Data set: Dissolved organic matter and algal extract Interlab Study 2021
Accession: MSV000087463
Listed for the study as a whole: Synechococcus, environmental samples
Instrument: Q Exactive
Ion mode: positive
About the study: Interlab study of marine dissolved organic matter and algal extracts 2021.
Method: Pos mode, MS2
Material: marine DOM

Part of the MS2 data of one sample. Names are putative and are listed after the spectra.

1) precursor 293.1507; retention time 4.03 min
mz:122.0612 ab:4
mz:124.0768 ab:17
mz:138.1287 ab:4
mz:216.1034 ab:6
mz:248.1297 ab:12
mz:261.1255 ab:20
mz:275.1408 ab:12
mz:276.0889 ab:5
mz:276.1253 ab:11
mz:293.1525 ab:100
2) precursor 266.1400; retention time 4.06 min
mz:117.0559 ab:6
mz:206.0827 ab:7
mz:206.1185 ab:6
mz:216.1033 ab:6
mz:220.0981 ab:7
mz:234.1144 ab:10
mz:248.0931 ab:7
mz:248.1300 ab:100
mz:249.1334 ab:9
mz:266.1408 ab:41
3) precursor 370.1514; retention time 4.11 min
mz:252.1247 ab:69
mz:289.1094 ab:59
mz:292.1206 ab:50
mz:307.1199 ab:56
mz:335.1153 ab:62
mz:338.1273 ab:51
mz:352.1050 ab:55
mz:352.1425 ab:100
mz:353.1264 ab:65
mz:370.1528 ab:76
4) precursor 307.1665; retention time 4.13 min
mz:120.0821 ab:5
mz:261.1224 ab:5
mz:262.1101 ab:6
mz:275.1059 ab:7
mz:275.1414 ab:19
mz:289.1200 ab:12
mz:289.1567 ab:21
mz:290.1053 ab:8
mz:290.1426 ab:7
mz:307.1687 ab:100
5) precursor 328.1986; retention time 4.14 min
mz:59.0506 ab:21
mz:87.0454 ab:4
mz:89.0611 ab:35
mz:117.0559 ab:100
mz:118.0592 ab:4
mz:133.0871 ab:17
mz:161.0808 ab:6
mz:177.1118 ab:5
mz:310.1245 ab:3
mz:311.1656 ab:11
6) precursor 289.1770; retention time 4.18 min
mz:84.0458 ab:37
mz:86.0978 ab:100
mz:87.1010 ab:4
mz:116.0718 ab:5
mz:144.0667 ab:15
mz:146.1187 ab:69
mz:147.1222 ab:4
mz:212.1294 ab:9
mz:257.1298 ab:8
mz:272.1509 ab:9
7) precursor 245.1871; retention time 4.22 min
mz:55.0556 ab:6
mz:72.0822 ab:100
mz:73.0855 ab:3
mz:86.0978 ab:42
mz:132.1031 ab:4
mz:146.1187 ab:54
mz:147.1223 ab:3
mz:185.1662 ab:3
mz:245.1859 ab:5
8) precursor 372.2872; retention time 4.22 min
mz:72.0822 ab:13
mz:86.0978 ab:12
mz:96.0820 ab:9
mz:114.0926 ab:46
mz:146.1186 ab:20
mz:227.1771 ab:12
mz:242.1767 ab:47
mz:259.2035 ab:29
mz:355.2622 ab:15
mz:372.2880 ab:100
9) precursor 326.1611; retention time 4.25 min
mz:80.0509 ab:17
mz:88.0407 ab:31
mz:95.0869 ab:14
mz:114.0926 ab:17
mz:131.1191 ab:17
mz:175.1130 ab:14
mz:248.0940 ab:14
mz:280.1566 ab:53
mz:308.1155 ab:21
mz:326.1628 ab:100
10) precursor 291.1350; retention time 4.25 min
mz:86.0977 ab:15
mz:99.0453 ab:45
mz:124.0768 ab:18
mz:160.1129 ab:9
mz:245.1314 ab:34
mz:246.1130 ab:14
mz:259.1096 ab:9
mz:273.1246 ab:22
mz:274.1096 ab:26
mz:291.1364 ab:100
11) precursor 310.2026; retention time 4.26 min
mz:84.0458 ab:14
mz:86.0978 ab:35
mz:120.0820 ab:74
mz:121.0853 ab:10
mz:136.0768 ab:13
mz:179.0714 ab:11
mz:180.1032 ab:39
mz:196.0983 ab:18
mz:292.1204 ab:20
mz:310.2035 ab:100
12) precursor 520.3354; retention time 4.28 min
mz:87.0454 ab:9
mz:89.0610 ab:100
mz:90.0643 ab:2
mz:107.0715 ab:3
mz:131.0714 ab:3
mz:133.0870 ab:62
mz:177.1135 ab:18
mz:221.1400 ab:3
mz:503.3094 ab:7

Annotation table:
1 (293.1507): Ion formula C15H21N2O4+; adduct and structure open.
Assigned peaks: 122.0612: C7H8NO+; 124.0768: C7H10NO+; 138.1287: C9H16N+; 216.1034: C13H14NO2+ loss of C2H7NO2; 248.1297: C14H18NO3+ loss of CH3NO; 261.1255: C14H17N2O3+ loss of CH4O; 275.1408: C15H19N2O3+ loss of H2O; 276.1253: C15H18NO4+ loss of NH3; 293.1525: C15H21N2O4+ (precursor)
2 (266.1400): Ion formula C14H20NO4+; adduct and structure open.
Assigned peaks: 117.0559: C5H9O3+; 206.0827: C11H12NO3+ loss of C3H8O; 206.1185: C12H16NO2+ loss of C2H4O2; 216.1033: C13H14NO2+ loss of CH6O2; 220.0981: C12H14NO3+ loss of C2H6O; 234.1144: C13H16NO3+ loss of CH4O; 248.1300: C14H18NO3+ loss of H2O; 266.1408: C14H20NO4+ (precursor)
3 (370.1514): Ion formula C17H24NO8+; adduct and structure open.
Assigned peaks: 252.1247: C13H18NO4+; 289.1094: C16H17O5+ loss of CH7NO3; 292.1206: C15H18NO5+ loss of C2H6O3; 307.1199: C16H19O6+ loss of CH5NO2; 335.1153: C17H19O7+ loss of H2O + NH3; 338.1273: C16H20NO7+ loss of CH4O; 352.1425: C17H22NO7+ loss of H2O; 353.1264: C17H21O8+ loss of NH3; 370.1528: C17H24NO8+ (precursor)
4 (307.1665): Ion formula C16H23N2O4+; adduct and structure open.
Assigned peaks: 120.0821: C8H10N+; 262.1101: C14H16NO4+ loss of C2H7N; 275.1414: C15H19N2O3+ loss of CH4O; 289.1567: C16H21N2O3+ loss of H2O; 290.1426: C16H20NO4+ loss of NH3; 307.1687: C16H23N2O4+ (precursor)
5 (328.1986): Ion C13H30NO8+, likely [M+NH4]+ of C13H26O8; structure open.
Assigned peaks: 59.0506: C3H7O+; 89.0611: C4H9O2+; 117.0559: C5H9O3+
Possible structures for C13H26O8 [M+NH4]+ (probability): 45% O=COCCOCCOCCOCCOCCOCCO; 11% COC(=O)COCCOCCOCCOCCOCCO; 44% other
6 (289.1770): Ion C13H25N2O5+, likely [M+H]+ of C13H24N2O5; structure open. Class: Carboxylic acids and derivatives.
Assigned peaks: 84.0458: C4H6NO+; 86.0978: C5H12N+; 116.0718: C5H10NO2+; 144.0667: C6H10NO3+; 146.1187: C7H16NO2+; 212.1294: C11H18NO3+ loss of C2H7NO2; 272.1509: C13H22NO5+ loss of NH3
Possible structures for C13H24N2O5 [M+H]+ (probability): 13% COC(=O)C(N)CCC(=O)NC(CC(C)C)C(=O)OC (in silico); 87% other
7 (245.1871): Ion C12H25N2O3+, likely [M+H]+ of C12H24N2O3; structure open.
Assigned peaks: 55.0556: C4H7+; 72.0822: C4H10N+; 86.0978: C5H12N+; 132.1031: C6H14NO2+; 146.1187: C7H16NO2+ loss of C5H9NO; 245.1859: C12H25N2O3+ (precursor)
8 (372.2872): Ion C19H38N3O4+, likely [M+H]+ of C19H37N3O4; structure open.
Assigned peaks: 72.0822: C4H10N+; 86.0978: C5H12N+; 96.0820: C6H10N+; 114.0926: C6H12NO+; 146.1186: C7H16NO2+; 227.1771: C12H23N2O2+; 242.1767: C13H24NO3+; 259.2035: C13H27N2O3+; 355.2622: C19H35N2O4+ loss of NH3; 372.2880: C19H38N3O4+ (precursor)
9 (326.1611): Ion C16H24NO6+, likely [M+H]+ of C16H23NO6; structure open.
Assigned peaks: 80.0509: C5H6N+; 88.0407: C3H6NO2+; 95.0869: C7H11+; 114.0926: C6H12NO+; 175.1130: C12H15O+; 248.0940: C13H14NO4+ loss of C3H10O2; 280.1566: C15H22NO4+ loss of CH2O2; 326.1628: C16H24NO6+ (precursor)
10 (291.1350): Ion formula C15H19N2O4+; adduct and structure open.
Assigned peaks: 86.0977: C5H12N+; 99.0453: C5H7O2+; 124.0768: C7H10NO+; 160.1129: C11H14N+; 245.1314: C14H17N2O2+ loss of CH2O2; 259.1096: C14H15N2O3+ loss of CH4O; 273.1246: C15H17N2O3+ loss of H2O; 274.1096: C15H16NO4+ loss of NH3; 291.1364: C15H19N2O4+ (precursor)
11 (310.2026): Ion formula C17H28NO4+; adduct and structure open.
Assigned peaks: 84.0458: C4H6NO+; 86.0978: C5H12N+; 120.0820: C8H10N+; 136.0768: C8H10NO+; 179.0714: C10H11O3+; 180.1032: C10H14NO2+; 196.0983: C10H14NO3+; 310.2035: C17H28NO4+ (precursor)
12 (520.3354): Level 2: undecaethylene glycol | C22H46O12 | [M+NH4]+ | OCCOCCOCCOCCOCCOCCOCCOCCOCCOCCOCCO.
Assigned peaks: 87.0454: C4H7O2+; 89.0610: C4H9O2+ (piece *CCOCCO); 131.0714: C6H11O3+; 177.1135: C8H17O4+ (piece *CCOCCOCCOCCO); 221.1400: C10H21O5+ (piece *CCOCCOCCOCCOCCO); 503.3094: C22H47O12+ loss of NH3
